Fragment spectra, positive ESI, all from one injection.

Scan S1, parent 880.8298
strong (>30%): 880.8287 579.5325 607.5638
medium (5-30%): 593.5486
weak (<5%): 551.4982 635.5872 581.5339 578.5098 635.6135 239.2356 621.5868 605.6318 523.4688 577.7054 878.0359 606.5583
[M+NH4]+ of TG 52:0, C55H106O6 (rule-based lipid annotation). Observed at 668 s.
Peak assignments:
  880.8287 = C55H110NO6+ (precursor)
  607.5638 = C39H75O4+
  593.5486 = C38H73O4+
  579.5325 = C37H71O4+

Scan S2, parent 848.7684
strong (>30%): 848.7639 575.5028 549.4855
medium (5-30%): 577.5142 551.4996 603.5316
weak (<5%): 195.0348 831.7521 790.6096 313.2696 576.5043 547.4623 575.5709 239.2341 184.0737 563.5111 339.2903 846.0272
Level 3: TG 50:2 | C53H98O6 | [M+NH4]+. Only the total of carbons and double bonds is known. Observed at 677 s.
Peak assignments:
  848.7639 = C53H102NO6+ (precursor)
  831.7521 = C53H99O6+
  603.5316 = C39H71O4+
  575.5028 = C37H67O4+
  551.4996 = C35H67O4+
  549.4855 = C35H65O4+

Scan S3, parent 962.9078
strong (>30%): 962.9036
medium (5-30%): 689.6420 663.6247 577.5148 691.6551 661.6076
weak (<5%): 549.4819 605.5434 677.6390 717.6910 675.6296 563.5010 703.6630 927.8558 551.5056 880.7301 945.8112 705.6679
triacylglycerol; TG 58:1; C61H116O6; [M+NH4]+. Observed at 700 s.
Peak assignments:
  962.9036 = C61H120NO6+ (precursor)
  691.6551 = C45H87O4+
  689.6420 = C45H85O4+
  663.6247 = C43H83O4+

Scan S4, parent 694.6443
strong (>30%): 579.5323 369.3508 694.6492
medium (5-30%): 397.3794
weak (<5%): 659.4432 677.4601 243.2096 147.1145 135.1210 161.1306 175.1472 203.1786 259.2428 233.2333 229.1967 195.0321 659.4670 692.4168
[M+NH4]+ of CE 20:2, C47H80O2 (rule-based lipid annotation). Observed at 667 s.
Peak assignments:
  694.6492 = C47H84NO2+ (precursor)
  369.3508 = C27H45+

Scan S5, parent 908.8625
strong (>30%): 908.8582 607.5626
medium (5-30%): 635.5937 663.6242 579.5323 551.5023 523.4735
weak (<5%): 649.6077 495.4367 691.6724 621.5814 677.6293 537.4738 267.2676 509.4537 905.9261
Lipid: TG 54:0 (C57H110O6, [M+NH4]+). Observed at 681 s.
Peak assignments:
  908.8582 = C57H114NO6+ (precursor)
  663.6242 = C43H83O4+
  635.5937 = C41H79O4+
  607.5626 = C39H75O4+
  579.5323 = C37H71O4+
  551.5023 = C35H67O4+
  523.4735 = C33H63O4+

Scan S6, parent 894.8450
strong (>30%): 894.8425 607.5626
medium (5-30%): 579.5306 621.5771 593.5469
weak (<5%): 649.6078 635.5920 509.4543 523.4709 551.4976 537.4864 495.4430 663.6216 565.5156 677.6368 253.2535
Lipid: TG 53:0 (C56H108O6, [M+NH4]+). Observed at 673 s.
Peak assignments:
  894.8425 = C56H112NO6+ (precursor)
  607.5626 = C39H75O4+
  593.5469 = C38H73O4+
  579.5306 = C37H71O4+

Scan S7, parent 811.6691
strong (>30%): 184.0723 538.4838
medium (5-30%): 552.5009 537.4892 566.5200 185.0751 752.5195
Level 3: SM 42:3;O2 | C47H91N2O6P | [M+H]+. Observed at 797 s.
Peak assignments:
  184.0723 = C5H15NO4P+

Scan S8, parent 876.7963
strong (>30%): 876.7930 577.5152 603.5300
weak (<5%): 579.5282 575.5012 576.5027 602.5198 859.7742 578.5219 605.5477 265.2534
triacylglycerol; TG 52:2; C55H102O6; [M+NH4]+. Observed at 841 s.
Peak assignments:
  876.7930 = C55H106NO6+ (precursor)
  577.5152 = C37H69O4+
  576.5027 = C36H66NO4+
  575.5012 = C37H67O4+

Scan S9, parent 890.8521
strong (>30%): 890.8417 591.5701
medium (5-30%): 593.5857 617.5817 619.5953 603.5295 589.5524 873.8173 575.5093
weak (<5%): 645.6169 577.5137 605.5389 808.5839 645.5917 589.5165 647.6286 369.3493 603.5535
Ion formula probably C57H112NO5+. Observed at 678 s.
Peak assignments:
  645.6169 = C43H81O3+
  593.5857 = C39H77O3+
  591.5701 = C39H75O3+
  589.5524 = C39H73O3+

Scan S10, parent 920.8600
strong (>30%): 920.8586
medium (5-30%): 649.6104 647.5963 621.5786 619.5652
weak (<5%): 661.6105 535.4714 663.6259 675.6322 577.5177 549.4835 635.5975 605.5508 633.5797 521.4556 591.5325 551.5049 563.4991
Level 3: TG 55:1 | C58H110O6 | [M+NH4]+. Observed at 676 s.
Peak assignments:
  920.8586 = C58H114NO6+ (precursor)
  675.6322 = C44H83O4+
  663.6259 = C43H83O4+
  661.6105 = C43H81O4+
  649.6104 = C42H81O4+
  647.5963 = C42H79O4+
  635.5975 = C41H79O4+
  633.5797 = C41H77O4+
  621.5786 = C40H77O4+
  619.5652 = C40H75O4+
  605.5508 = C39H73O4+
  591.5325 = C38H71O4+
  577.5177 = C37H69O4+
  551.5049 = C35H67O4+
  535.4714 = C34H63O4+
  521.4556 = C33H61O4+

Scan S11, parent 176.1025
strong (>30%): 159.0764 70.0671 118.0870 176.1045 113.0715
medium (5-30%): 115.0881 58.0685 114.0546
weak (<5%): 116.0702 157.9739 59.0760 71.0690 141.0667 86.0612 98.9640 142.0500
Neutral formula C6H13N3O3 ([M+H]+); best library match Citrulline, SMILES NC(=O)NCCCC(N)C(=O)O. Belongs to Organic acids and derivatives > Carboxylic acids and derivatives. Observed at 1078 s.
Peak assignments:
  176.1045 = C6H14N3O3+ (precursor)
  159.0764 = C6H11N2O3+
  141.0667 = C6H9N2O2+
  118.0870 = C5H12NO2+ from *CCCC(N)C(=O)O
  116.0702 = C5H10NO2+ from *CCCC(N)C(=O)O
  115.0881 = C5H11N2O+
  114.0546 = C5H8NO2+
  113.0715 = C5H9N2O+
  86.0612 = C4H8NO+

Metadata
Species: Homo sapiens
Study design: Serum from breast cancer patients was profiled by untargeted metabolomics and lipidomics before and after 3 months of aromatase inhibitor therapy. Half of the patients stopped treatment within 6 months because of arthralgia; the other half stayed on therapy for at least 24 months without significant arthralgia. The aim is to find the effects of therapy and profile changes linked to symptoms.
Time: 3 months
Clinical group: no significant arthralgia, stayed on therapy
Material: serum
Treatment: aromatase inhibitor therapy
Method: positive mode
Title: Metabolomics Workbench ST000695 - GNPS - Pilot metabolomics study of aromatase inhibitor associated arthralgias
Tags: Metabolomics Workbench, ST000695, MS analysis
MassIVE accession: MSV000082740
